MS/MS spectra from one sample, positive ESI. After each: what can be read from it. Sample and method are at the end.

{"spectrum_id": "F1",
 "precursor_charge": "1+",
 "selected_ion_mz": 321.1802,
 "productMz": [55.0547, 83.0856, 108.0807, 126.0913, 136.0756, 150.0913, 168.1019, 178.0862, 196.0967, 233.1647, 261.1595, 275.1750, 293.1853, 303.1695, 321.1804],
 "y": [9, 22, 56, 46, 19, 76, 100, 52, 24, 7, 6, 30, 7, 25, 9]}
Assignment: The ion is C17H25N2O4+. Confidence 1.00. Observed at 219 s.
Peaks: 321.1804: precursor; 303.1695: C17H23N2O3+ (loss of H2O); 293.1853: C16H25N2O3+ (loss of CO); 275.1750: C16H23N2O2+ (loss of CH2O2); 261.1595: C15H21N2O2+ (loss of C2H4O2); 233.1647: C14H21N2O+ (loss of C3H4O3); 196.0967: C10H14NO3+; 178.0862: C10H12NO2+; 168.1019: C9H14NO2+; 150.0913: C9H12NO+; 136.0756: C8H10NO+; 126.0913: C7H12NO+; 108.0807: C7H10N+; 83.0856: C6H11+; 55.0547: C4H7+

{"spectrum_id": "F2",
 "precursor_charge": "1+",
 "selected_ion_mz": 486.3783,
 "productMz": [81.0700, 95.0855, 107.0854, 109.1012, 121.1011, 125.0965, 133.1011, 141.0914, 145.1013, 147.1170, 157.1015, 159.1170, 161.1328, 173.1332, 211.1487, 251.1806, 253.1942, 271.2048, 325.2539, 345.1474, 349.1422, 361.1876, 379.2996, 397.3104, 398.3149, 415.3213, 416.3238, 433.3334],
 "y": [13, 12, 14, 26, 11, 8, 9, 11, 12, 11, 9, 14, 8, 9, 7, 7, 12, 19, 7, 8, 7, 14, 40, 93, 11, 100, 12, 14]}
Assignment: Ion C27H52NO6+, likely [M+NH4]+ of C27H48O6; structure open. Class: Steroids and steroid derivatives. Confidence 0.95. Observed at 219 s.
Peaks: 415.3213: C27H43O3+ (loss of H9NO3); 397.3104: C27H41O2+ (loss of H11NO4); 253.1942: C19H25+; 251.1806: C19H23+; 211.1487: C16H19+; 173.1332: C13H17+; 161.1328: C12H17+; 159.1170: C12H15+; 157.1015: C12H13+; 147.1170: C11H15+; 145.1013: C11H13+; 141.0914: C8H13O2+; 133.1011: C10H13+; 125.0965: C8H13O+; 121.1011: C9H13+; 109.1012: C8H13+; 107.0854: C8H11+; 95.0855: C7H11+; 81.0700: C6H9+

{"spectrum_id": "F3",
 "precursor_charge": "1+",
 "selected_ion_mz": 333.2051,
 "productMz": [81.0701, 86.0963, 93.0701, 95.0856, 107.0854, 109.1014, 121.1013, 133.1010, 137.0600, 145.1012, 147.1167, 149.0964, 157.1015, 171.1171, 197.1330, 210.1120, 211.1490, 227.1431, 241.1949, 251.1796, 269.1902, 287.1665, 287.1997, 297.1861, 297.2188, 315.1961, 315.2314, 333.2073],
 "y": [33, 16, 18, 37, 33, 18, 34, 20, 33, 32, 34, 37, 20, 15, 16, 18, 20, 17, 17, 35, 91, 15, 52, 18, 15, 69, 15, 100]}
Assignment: Precursor ion composition C20H29O4+; no structure assigned. Observed at 207 s.
Peaks: 333.2073: precursor; 315.1961: C20H27O3+ (loss of H2O); 297.1861: C20H25O2+ (loss of 2 H2O); 287.1997: C19H27O2+ (loss of CH2O2); 269.1902: C19H25O+ (loss of CH2O2 + H2O); 251.1796: C19H23+ (loss of CH6O4); 241.1949: C18H25+ (loss of C2H4O4); 227.1431: C16H19O+; 211.1490: C16H19+; 197.1330: C15H17+; 171.1171: C13H15+; 157.1015: C12H13+; 149.0964: C10H13O+; 147.1167: C11H15+; 145.1012: C11H13+; 137.0600: C8H9O2+; 133.1010: C10H13+; 121.1013: C9H13+; 109.1014: C8H13+; 107.0854: C8H11+; 95.0856: C7H11+; 93.0701: C7H9+; 81.0701: C6H9+

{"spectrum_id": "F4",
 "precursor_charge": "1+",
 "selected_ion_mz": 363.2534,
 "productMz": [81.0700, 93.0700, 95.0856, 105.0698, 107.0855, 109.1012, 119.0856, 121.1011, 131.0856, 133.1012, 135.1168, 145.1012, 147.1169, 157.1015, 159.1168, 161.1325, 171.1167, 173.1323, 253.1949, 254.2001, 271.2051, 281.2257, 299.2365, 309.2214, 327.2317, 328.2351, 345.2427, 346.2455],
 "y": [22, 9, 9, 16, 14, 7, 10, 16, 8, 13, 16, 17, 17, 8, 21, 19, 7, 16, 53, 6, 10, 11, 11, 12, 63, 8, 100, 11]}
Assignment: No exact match. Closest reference: Digitoxigenin, CC12CCC(O)CC1CCC1C2CCC2(C)C(C3=CC(=O)OC3)CCC12O ([M+H]+ 375.2530), shifted by -12.0000 (-C). (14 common, 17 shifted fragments) Formula C22H34O4, [M+H]+. The link is tentative. Observed at 213 s.
Peaks: 345.2427: C22H33O3+ (loss of H2O); 327.2317: C22H31O2+ (loss of 2 H2O); 309.2214: C22H29O+ (loss of 3 H2O); 281.2257: C21H29+ (loss of CH6O4); 173.1323: C13H17+; 171.1167: C13H15+; 161.1325: C12H17+; 159.1168: C12H15+; 157.1015: C12H13+; 147.1169: C11H15+; 145.1012: C11H13+; 135.1168: C10H15+; 133.1012: C10H13+; 131.0856: C10H11+; 121.1011: C9H13+; 119.0856: C9H11+; 109.1012: C8H13+; 107.0855: C8H11+; 105.0698: C8H9+; 95.0856: C7H11+; 93.0700: C7H9+; 81.0700: C6H9+

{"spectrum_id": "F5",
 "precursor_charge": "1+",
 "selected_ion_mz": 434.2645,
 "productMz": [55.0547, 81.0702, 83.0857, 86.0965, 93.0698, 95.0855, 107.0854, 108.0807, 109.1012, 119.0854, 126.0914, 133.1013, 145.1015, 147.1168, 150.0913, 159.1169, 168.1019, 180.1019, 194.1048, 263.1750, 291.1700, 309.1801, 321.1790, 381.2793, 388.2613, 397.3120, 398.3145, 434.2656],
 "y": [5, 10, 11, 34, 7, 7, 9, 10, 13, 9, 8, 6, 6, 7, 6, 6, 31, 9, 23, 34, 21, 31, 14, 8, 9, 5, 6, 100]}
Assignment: The ion is C23H36N3O5+. Confidence 0.93. Observed at 217 s.
Peaks: 434.2656: precursor; 388.2613: C22H34N3O3+ (loss of CH2O2); 309.1801: C16H25N2O4+; 291.1700: C16H23N2O3+; 263.1750: C15H23N2O2+; 194.1048: C10H14N2O2+•; 180.1019: C10H14NO2+; 168.1019: C9H14NO2+; 159.1169: C12H15+; 150.0913: C9H12NO+; 147.1168: C11H15+; 145.1015: C11H13+; 133.1013: C10H13+; 126.0914: C7H12NO+; 119.0854: C9H11+; 109.1012: C8H13+; 108.0807: C7H10N+; 107.0854: C8H11+; 95.0855: C7H11+; 93.0698: C7H9+; 86.0965: C5H12N+; 83.0857: C6H11+; 81.0702: C6H9+; 55.0547: C4H7+

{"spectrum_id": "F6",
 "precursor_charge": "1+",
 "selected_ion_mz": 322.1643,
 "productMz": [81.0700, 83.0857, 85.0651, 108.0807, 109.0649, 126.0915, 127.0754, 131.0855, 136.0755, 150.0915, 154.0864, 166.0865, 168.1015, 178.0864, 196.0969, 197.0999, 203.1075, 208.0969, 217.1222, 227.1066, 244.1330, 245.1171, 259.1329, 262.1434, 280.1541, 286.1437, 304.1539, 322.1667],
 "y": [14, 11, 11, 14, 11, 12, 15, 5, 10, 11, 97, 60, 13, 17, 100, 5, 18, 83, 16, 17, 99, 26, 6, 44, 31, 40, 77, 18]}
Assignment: Ion C17H24NO5+, likely [M+H]+ of C17H23NO5; structure open. Confidence 0.72. Observed at 229 s.
Peaks: 322.1667: precursor; 304.1539: C17H22NO4+ (loss of H2O); 286.1437: C17H20NO3+ (loss of 2 H2O); 280.1541: C15H22NO4+ (loss of C2H2O); 262.1434: C15H20NO3+ (loss of C2H4O2); 259.1329: C16H19O3+ (loss of CH5NO2); 245.1171: C15H17O3+ (loss of C2H7NO2); 244.1330: C15H18NO2+ (loss of C2H6O3); 227.1066: C15H15O2+ (loss of C2H9NO3); 217.1222: C14H17O2+; 208.0969: C11H14NO3+; 203.1075: C13H15O2+; 196.0969: C10H14NO3+; 178.0864: C10H12NO2+; 168.1015: C9H14NO2+; 166.0865: C9H12NO2+; 154.0864: C8H12NO2+; 150.0915: C9H12NO+; 136.0755: C8H10NO+; 131.0855: C10H11+; 127.0754: C7H11O2+; 126.0915: C7H12NO+; 109.0649: C7H9O+; 108.0807: C7H10N+; 85.0651: C5H9O+; 83.0857: C6H11+; 81.0700: C6H9+

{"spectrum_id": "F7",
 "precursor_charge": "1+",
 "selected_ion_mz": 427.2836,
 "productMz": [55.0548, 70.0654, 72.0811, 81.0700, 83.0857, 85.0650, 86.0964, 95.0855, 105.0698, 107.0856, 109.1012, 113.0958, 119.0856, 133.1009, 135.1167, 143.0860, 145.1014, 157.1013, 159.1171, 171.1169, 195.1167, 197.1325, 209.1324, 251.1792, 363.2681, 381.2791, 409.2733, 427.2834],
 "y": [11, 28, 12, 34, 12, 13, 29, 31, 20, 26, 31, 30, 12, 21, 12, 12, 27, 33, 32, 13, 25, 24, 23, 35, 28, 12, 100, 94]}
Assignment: Precursor ion composition C27H39O4+; no structure assigned. Observed at 208 s.
Peaks: 427.2834: precursor; 409.2733: C27H37O3+ (loss of H2O); 381.2791: C26H37O2+ (loss of CH2O2); 363.2681: C26H35O+ (loss of CH2O2 + H2O); 251.1792: C19H23+; 209.1324: C16H17+; 197.1325: C15H17+; 195.1167: C15H15+; 171.1169: C13H15+; 159.1171: C12H15+; 157.1013: C12H13+; 145.1014: C11H13+; 143.0860: C11H11+; 135.1167: C10H15+; 133.1009: C10H13+; 119.0856: C9H11+; 113.0958: C7H13O+; 109.1012: C8H13+; 107.0856: C8H11+; 105.0698: C8H9+; 95.0855: C7H11+; 85.0650: C5H9O+; 83.0857: C6H11+; 81.0700: C6H9+; 55.0548: C4H7+

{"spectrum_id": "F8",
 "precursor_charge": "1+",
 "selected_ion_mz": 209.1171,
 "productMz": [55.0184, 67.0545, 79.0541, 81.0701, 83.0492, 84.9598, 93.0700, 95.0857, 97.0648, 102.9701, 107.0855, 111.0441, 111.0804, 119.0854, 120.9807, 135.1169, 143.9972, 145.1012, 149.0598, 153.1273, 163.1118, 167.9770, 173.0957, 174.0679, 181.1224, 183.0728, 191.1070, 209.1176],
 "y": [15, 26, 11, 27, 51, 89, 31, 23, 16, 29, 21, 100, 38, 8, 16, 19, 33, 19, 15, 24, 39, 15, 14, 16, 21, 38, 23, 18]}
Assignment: The ion is C12H17O3+. Confidence 1.00. Observed at 210 s.
Peaks: 209.1176: precursor; 191.1070: C12H15O2+ (loss of H2O); 181.1224: C11H17O2+ (loss of CO); 173.0957: C12H13O+ (loss of 2 H2O); 163.1118: C11H15O+ (loss of CH2O2); 153.1273: C10H17O+ (loss of C2O2); 149.0598: C9H9O2+ (loss of C3H8O); 145.1012: C11H13+ (loss of CH2O2 + H2O); 135.1169: C10H15+ (loss of C2H2O3); 119.0854: C9H11+ (loss of C3H6O3); 111.0804: C7H11O+ (loss of C5H6O2); 111.0441: C6H7O2+ (loss of C6H10O); 107.0855: C8H11+; 97.0648: C6H9O+; 95.0857: C7H11+; 93.0700: C7H9+; 83.0492: C5H7O+; 81.0701: C6H9+; 79.0541: C6H7+; 67.0545: C5H7+; 55.0184: C3H3O+

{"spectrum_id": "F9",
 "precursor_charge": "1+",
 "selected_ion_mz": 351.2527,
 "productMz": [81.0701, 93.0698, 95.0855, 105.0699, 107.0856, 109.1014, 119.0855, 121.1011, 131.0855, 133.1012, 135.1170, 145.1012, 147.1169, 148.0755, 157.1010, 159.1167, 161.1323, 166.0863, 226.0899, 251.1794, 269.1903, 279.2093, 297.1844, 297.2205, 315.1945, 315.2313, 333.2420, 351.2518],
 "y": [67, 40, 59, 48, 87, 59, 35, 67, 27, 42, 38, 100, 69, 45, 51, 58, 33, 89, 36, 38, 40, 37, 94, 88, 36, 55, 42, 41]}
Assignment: Ion C21H35O4+, likely [M+H]+ of C21H34O4; structure open. Class: Steroids and steroid derivatives. Confidence 0.90. Observed at 211 s.
Peaks: 351.2518: precursor; 333.2420: C21H33O3+ (loss of H2O); 315.2313: C21H31O2+ (loss of 2 H2O); 297.2205: C21H29O+ (loss of 3 H2O); 279.2093: C21H27+ (loss of H8O4); 269.1903: C19H25O+ (loss of C2H10O3); 251.1794: C19H23+; 161.1323: C12H17+; 159.1167: C12H15+; 157.1010: C12H13+; 147.1169: C11H15+; 145.1012: C11H13+; 135.1170: C10H15+; 133.1012: C10H13+; 131.0855: C10H11+; 121.1011: C9H13+; 119.0855: C9H11+; 109.1014: C8H13+; 107.0856: C8H11+; 105.0699: C8H9+; 95.0855: C7H11+; 93.0698: C7H9+; 81.0701: C6H9+
Chance of each structure for C21H34O4 [M+H]+: 3alpha,20alpha,21-Trihydroxy-5beta-pregnane-11-one, CC12CC(=O)C3C(CCC4CC(O)CCC43C)C1CCC2C(O)CO (30%); Pregnanetriolone, CC(O)C1(O)CCC2C3CCC4CC(O)CCC4(C)C3C(=O)CC21C (7%); other (63%)

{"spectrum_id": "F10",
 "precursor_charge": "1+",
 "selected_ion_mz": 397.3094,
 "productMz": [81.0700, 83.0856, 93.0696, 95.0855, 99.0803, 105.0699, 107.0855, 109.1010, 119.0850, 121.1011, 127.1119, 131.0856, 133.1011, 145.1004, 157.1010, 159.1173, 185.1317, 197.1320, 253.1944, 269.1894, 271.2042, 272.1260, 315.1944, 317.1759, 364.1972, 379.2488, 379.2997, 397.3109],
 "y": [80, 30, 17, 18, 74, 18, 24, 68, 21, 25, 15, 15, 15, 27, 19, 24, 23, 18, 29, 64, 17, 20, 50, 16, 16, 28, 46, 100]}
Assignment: The ion is C27H41O2+. Class: Steroids and steroid derivatives. Confidence 1.00. Observed at 220 s.
Peaks: 397.3109: precursor; 379.2997: C27H39O+ (loss of H2O); 271.2042: C19H27O+; 269.1894: C19H25O+; 253.1944: C19H25+; 197.1320: C15H17+; 185.1317: C14H17+; 159.1173: C12H15+; 157.1010: C12H13+; 145.1004: C11H13+; 133.1011: C10H13+; 131.0856: C10H11+; 127.1119: C8H15O+; 121.1011: C9H13+; 119.0850: C9H11+; 109.1010: C8H13+; 107.0855: C8H11+; 105.0699: C8H9+; 99.0803: C6H11O+; 95.0855: C7H11+; 93.0696: C7H9+; 83.0856: C6H11+; 81.0700: C6H9+

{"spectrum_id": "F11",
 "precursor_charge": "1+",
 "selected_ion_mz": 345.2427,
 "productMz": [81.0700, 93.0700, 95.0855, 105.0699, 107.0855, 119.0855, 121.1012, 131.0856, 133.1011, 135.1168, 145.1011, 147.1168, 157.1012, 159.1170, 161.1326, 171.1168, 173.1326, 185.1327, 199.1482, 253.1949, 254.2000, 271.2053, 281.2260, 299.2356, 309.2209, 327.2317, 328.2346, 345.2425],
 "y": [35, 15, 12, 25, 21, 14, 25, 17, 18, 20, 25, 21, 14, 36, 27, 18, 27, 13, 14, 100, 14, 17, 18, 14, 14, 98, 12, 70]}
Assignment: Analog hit: androstanedione | CC12CCC3C(CCC4CC(=O)CCC43C)C1CCC2=O | [M+H]+ | delta +56.0262 | +C3H4O. (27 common, 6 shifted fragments) Formula C22H32O3, [M+H]+. Treat the relationship as a lead only. Observed at 213 s.
Peaks: 345.2425: precursor; 327.2317: C22H31O2+ (loss of H2O); 309.2209: C22H29O+ (loss of 2 H2O); 299.2356: C21H31O+ (loss of CH2O2); 271.2053: C19H27O+ (loss of C3H6O2); 253.1949: C19H25+ (loss of C3H8O3); 185.1327: C14H17+; 173.1326: C13H17+; 171.1168: C13H15+; 161.1326: C12H17+; 159.1170: C12H15+; 157.1012: C12H13+; 147.1168: C11H15+; 145.1011: C11H13+; 135.1168: C10H15+; 133.1011: C10H13+; 131.0856: C10H11+; 121.1012: C9H13+; 119.0855: C9H11+; 107.0855: C8H11+; 105.0699: C8H9+; 95.0855: C7H11+; 93.0700: C7H9+; 81.0700: C6H9+

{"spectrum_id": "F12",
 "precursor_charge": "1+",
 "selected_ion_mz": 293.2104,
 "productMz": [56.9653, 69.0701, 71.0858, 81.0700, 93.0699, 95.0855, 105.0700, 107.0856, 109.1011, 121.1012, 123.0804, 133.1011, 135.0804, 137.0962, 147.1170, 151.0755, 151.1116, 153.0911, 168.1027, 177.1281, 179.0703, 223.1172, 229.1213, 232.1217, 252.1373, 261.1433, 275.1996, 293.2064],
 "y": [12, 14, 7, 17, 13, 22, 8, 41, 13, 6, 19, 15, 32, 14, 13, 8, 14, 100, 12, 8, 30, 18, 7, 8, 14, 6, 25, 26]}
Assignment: The ion is C18H29O3+. Confidence 0.99. Observed at 212 s.
Peaks: 275.1996: C18H27O2+ (loss of H2O); 179.0703: C10H11O3+; 177.1281: C12H17O+; 153.0911: C9H13O2+; 151.1116: C10H15O+; 151.0755: C9H11O2+; 147.1170: C11H15+; 137.0962: C9H13O+; 135.0804: C9H11O+; 133.1011: C10H13+; 123.0804: C8H11O+; 121.1012: C9H13+; 109.1011: C8H13+; 107.0856: C8H11+; 105.0700: C8H9+; 95.0855: C7H11+; 93.0699: C7H9+; 81.0700: C6H9+; 71.0858: C5H11+; 69.0701: C5H9+

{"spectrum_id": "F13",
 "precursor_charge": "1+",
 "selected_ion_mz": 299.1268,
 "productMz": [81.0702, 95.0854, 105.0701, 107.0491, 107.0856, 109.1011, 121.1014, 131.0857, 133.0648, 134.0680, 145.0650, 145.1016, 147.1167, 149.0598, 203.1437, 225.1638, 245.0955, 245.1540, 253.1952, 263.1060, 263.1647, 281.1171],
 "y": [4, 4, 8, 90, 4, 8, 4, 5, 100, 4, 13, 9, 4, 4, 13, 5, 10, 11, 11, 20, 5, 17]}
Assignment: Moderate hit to Enterolactone, O=C1OCC(Cc2cccc(O)c2)C1Cc1cccc(O)c1; C18H18O4 as [M+H]+. The formula is firmer than the structure. Class: Furanoid lignans. Observed at 217 s.
Peaks: 281.1171: C18H17O3+ (loss of H2O); 263.1060: C18H15O2+ (loss of 2 H2O); 245.0955: C18H13O+ (loss of 3 H2O); 149.0598: C9H9O2+; 145.0650: C10H9O+; 133.0648: C9H9O+; 107.0491: C7H7O+; 105.0701: C8H9+

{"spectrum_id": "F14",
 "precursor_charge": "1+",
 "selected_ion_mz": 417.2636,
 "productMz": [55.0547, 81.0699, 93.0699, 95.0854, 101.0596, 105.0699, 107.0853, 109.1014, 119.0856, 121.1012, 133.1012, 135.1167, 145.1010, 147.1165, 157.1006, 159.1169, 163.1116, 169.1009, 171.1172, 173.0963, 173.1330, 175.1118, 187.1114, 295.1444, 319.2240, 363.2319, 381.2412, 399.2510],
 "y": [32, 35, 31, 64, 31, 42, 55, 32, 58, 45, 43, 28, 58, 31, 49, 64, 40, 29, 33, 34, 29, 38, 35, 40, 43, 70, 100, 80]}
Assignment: The ion is C25H37O5+. Confidence 0.96. Observed at 224 s.
Peaks: 399.2510: C25H35O4+ (loss of H2O); 381.2412: C25H33O3+ (loss of 2 H2O); 363.2319: C25H31O2+ (loss of 3 H2O); 187.1114: C13H15O+; 175.1118: C12H15O+; 173.1330: C13H17+; 173.0963: C12H13O+; 171.1172: C13H15+; 169.1009: C13H13+; 163.1116: C11H15O+; 159.1169: C12H15+; 157.1006: C12H13+; 147.1165: C11H15+; 145.1010: C11H13+; 135.1167: C10H15+; 133.1012: C10H13+; 121.1012: C9H13+; 119.0856: C9H11+; 109.1014: C8H13+; 107.0853: C8H11+; 105.0699: C8H9+; 101.0596: C5H9O2+; 95.0854: C7H11+; 93.0699: C7H9+; 81.0699: C6H9+; 55.0547: C4H7+

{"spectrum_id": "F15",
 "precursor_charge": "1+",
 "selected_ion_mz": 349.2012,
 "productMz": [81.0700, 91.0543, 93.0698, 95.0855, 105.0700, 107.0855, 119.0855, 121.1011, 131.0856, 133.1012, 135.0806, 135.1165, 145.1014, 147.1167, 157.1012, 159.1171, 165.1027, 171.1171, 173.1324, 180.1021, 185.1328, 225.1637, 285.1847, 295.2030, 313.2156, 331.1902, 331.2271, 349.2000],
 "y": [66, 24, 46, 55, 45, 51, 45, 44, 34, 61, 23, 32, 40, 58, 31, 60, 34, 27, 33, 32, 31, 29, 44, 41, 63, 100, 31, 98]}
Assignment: The ion is C20H29O5+. Confidence 1.00. Observed at 214 s.
Peaks: 349.2000: precursor; 331.1902: C20H27O4+ (loss of H2O); 285.1847: C19H25O2+ (loss of CH2O2 + H2O); 225.1637: C17H21+; 185.1328: C14H17+; 173.1324: C13H17+; 171.1171: C13H15+; 159.1171: C12H15+; 157.1012: C12H13+; 147.1167: C11H15+; 145.1014: C11H13+; 135.1165: C10H15+; 135.0806: C9H11O+; 133.1012: C10H13+; 131.0856: C10H11+; 121.1011: C9H13+; 119.0855: C9H11+; 107.0855: C8H11+; 105.0700: C8H9+; 95.0855: C7H11+; 93.0698: C7H9+; 91.0543: C7H7+; 81.0700: C6H9+

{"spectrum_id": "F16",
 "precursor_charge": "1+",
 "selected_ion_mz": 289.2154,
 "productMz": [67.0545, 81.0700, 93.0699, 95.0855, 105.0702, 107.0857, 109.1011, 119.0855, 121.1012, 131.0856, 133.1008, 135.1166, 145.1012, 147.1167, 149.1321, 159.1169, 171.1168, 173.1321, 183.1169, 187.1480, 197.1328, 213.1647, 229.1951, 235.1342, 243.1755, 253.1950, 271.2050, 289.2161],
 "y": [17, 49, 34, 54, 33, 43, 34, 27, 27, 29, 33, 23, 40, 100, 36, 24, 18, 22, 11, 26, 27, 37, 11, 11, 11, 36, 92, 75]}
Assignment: The ion is C19H29O2+. Confidence 1.00. Observed at 218 s.
Peaks: 289.2161: precursor; 271.2050: C19H27O+ (loss of H2O); 253.1950: C19H25+ (loss of 2 H2O); 243.1755: C17H23O+ (loss of C2H6O); 229.1951: C17H25+ (loss of C2H4O2); 213.1647: C16H21+ (loss of C3H8O2); 187.1480: C14H19+; 173.1321: C13H17+; 171.1168: C13H15+; 159.1169: C12H15+; 149.1321: C11H17+; 147.1167: C11H15+; 145.1012: C11H13+; 135.1166: C10H15+; 133.1008: C10H13+; 131.0856: C10H11+; 121.1012: C9H13+; 119.0855: C9H11+; 109.1011: C8H13+; 107.0857: C8H11+; 105.0702: C8H9+; 95.0855: C7H11+; 93.0699: C7H9+; 81.0700: C6H9+; 67.0545: C5H7+
Chance of each structure: CC12CC(O)C3C(CCC4CC(O)CCC43C)C1CCC2=O as [M+H-H2O]+ (17%); Dehydroepiandrosterone, CC12CCC3C(CC=C4CC(O)CCC43C)C1CCC2=O as [M+H]+ (13%); CC12CC(=O)C3C(CCC4CCCCC43C)C1CCC2=O as [M+H]+ (8%); CC12CCCC1C1CCC3CC(=O)CCC3(C)C1C(=O)C2 as [M+H]+ (in silico) (3%); other (59%)

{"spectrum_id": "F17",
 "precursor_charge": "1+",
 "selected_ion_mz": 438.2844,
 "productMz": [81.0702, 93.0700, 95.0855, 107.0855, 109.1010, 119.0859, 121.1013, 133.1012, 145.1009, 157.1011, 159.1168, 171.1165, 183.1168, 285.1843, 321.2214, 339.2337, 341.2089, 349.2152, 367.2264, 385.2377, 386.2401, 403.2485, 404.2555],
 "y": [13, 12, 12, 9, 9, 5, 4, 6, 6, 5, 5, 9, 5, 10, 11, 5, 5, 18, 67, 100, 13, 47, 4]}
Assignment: The ion is C24H40NO6+. Class: Steroids and steroid derivatives. Confidence 1.00. Observed at 223 s.
Peaks: 403.2485: C24H35O5+ (loss of H2O + NH3); 385.2377: C24H33O4+ (loss of 2 H2O + NH3); 367.2264: C24H31O3+ (loss of H9NO3); 349.2152: C24H29O2+ (loss of H11NO4); 321.2214: C23H29O+; 183.1168: C14H15+; 171.1165: C13H15+; 159.1168: C12H15+; 157.1011: C12H13+; 145.1009: C11H13+; 133.1012: C10H13+; 121.1013: C9H13+; 119.0859: C9H11+; 109.1010: C8H13+; 107.0855: C8H11+; 95.0855: C7H11+; 93.0700: C7H9+; 81.0702: C6H9+

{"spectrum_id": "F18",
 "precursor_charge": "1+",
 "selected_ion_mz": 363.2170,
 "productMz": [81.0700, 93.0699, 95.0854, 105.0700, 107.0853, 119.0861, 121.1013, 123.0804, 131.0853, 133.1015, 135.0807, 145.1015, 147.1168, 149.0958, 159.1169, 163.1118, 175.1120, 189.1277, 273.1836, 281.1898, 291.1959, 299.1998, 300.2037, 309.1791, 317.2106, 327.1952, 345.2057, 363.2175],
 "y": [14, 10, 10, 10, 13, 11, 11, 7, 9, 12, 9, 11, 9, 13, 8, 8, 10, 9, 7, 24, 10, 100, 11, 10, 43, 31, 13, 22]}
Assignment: Ion C21H31O5+, likely [M+H]+ of C21H30O5; structure open. Confidence 0.77. Observed at 208 s.
Peaks: 363.2175: precursor; 345.2057: C21H29O4+ (loss of H2O); 327.1952: C21H27O3+ (loss of 2 H2O); 317.2106: C20H29O3+ (loss of CH2O2); 299.1998: C20H27O2+ (loss of CH2O2 + H2O); 291.1959: C18H27O3+ (loss of C3H4O2); 281.1898: C20H25O+ (loss of CH6O4); 273.1836: C18H25O2+ (loss of C3H6O3); 189.1277: C13H17O+; 175.1120: C12H15O+; 163.1118: C11H15O+; 159.1169: C12H15+; 149.0958: C10H13O+; 147.1168: C11H15+; 145.1015: C11H13+; 135.0807: C9H11O+; 133.1015: C10H13+; 131.0853: C10H11+; 123.0804: C8H11O+; 121.1013: C9H13+; 119.0861: C9H11+; 107.0853: C8H11+; 105.0700: C8H9+; 95.0854: C7H11+; 93.0699: C7H9+; 81.0700: C6H9+

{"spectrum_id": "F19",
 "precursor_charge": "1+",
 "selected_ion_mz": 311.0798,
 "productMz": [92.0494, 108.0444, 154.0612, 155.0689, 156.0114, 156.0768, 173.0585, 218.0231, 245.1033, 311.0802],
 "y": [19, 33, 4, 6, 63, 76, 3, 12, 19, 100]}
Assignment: Neutral formula C12H14N4O4S ([M+H]+); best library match Sulfadimethoxine, SMILES COc1cc(NS(=O)(=O)c2ccc(N)cc2)nc(OC)n1. Ambiguous: Sulfadoxine (COc1ncnc(NS(=O)(=O)c2ccc(N)cc2)c1OC) fits too. Class: Benzenoids / Benzene and substituted derivatives. Observed at 216 s.
Peaks: 311.0802: precursor; 245.1033: C12H13N4O2+ (loss of H2O2S); 218.0231: C6H8N3O4S+ (loss of C6H7N); 156.0768: C6H10N3O2+; 156.0114: C6H6NO2S+; 154.0612: C6H8N3O2+; 108.0444: C6H6NO+; 92.0494: C6H6N+

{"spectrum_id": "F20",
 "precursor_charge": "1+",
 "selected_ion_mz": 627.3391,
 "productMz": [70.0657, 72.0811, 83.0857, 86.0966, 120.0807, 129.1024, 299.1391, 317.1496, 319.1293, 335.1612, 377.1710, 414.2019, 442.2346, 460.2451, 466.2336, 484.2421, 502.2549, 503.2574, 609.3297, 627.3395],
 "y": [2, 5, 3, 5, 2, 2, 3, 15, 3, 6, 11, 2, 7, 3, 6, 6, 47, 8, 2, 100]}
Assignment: Ion C33H47N4O8+, likely [M+H]+ of C33H46N4O8; structure open. Class: Tetrapyrroles and derivatives. Confidence 0.91. Observed at 209 s.
Peaks: 627.3395: precursor; 609.3297: C33H45N4O7+ (loss of H2O); 502.2549: C26H36N3O7+; 484.2421: C26H34N3O6+; 466.2336: C26H32N3O5+; 460.2451: C24H34N3O6+; 442.2346: C24H32N3O5+; 414.2019: C22H28N3O5+; 377.1710: C19H25N2O6+; 335.1612: C17H23N2O5+; 319.1293: C16H19N2O5+; 317.1496: C17H21N2O4+; 299.1391: C17H19N2O3+; 129.1024: C6H13N2O+; 120.0807: C8H10N+; 86.0966: C5H12N+; 83.0857: C6H11+; 72.0811: C4H10N+; 70.0657: C4H8N+

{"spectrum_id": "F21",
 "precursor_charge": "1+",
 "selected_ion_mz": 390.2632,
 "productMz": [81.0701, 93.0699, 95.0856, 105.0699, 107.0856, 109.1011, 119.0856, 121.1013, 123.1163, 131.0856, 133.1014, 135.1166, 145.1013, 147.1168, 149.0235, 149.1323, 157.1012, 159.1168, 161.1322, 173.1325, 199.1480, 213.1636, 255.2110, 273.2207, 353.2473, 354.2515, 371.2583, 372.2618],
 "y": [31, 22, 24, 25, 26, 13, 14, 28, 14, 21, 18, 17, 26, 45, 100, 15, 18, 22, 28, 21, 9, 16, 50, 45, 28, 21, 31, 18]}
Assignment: The ion is C23H36NO4+. Confidence 0.99. Observed at 216 s.
Peaks: 273.2207: C19H29O+; 255.2110: C19H27+; 213.1636: C16H21+; 199.1480: C15H19+; 173.1325: C13H17+; 161.1322: C12H17+; 159.1168: C12H15+; 157.1012: C12H13+; 149.1323: C11H17+; 149.0235: C8H5O3+; 147.1168: C11H15+; 145.1013: C11H13+; 135.1166: C10H15+; 133.1014: C10H13+; 131.0856: C10H11+; 123.1163: C9H15+; 121.1013: C9H13+; 119.0856: C9H11+; 109.1011: C8H13+; 107.0856: C8H11+; 105.0699: C8H9+; 95.0856: C7H11+; 93.0699: C7H9+; 81.0701: C6H9+

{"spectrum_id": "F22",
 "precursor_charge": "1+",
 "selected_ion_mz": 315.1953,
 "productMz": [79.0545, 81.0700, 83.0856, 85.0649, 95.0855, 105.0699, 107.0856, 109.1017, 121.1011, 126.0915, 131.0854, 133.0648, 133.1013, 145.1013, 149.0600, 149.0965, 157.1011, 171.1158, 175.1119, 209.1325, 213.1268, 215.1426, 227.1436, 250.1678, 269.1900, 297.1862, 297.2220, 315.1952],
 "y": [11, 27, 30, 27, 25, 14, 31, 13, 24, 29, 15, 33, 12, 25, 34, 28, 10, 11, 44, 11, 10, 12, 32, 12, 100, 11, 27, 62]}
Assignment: The ion is C20H27O3+. Confidence 0.99. Observed at 209 s.
Peaks: 315.1952: precursor; 297.1862: C20H25O2+ (loss of H2O); 269.1900: C19H25O+ (loss of CH2O2); 227.1436: C16H19O+ (loss of C4H8O2); 215.1426: C15H19O+; 213.1268: C15H17O+; 209.1325: C16H17+; 175.1119: C12H15O+; 171.1158: C13H15+; 157.1011: C12H13+; 149.0965: C10H13O+; 149.0600: C9H9O2+; 145.1013: C11H13+; 133.1013: C10H13+; 133.0648: C9H9O+; 131.0854: C10H11+; 121.1011: C9H13+; 109.1017: C8H13+; 107.0856: C8H11+; 105.0699: C8H9+; 95.0855: C7H11+; 85.0649: C5H9O+; 83.0856: C6H11+; 81.0700: C6H9+; 79.0545: C6H7+

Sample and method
Organism: Rattus norvegicus
Mass spectrometer: maXis
Study design: Fecal metabolomics of male F344 rats fed a control diet or a prebiotic Test diet, sampled at postnatal days 70 and 91. Some rats were exposed to inescapable tail shock stress before the second sampling. The study asks whether diet and stress change the fecal metabolome.
Sample: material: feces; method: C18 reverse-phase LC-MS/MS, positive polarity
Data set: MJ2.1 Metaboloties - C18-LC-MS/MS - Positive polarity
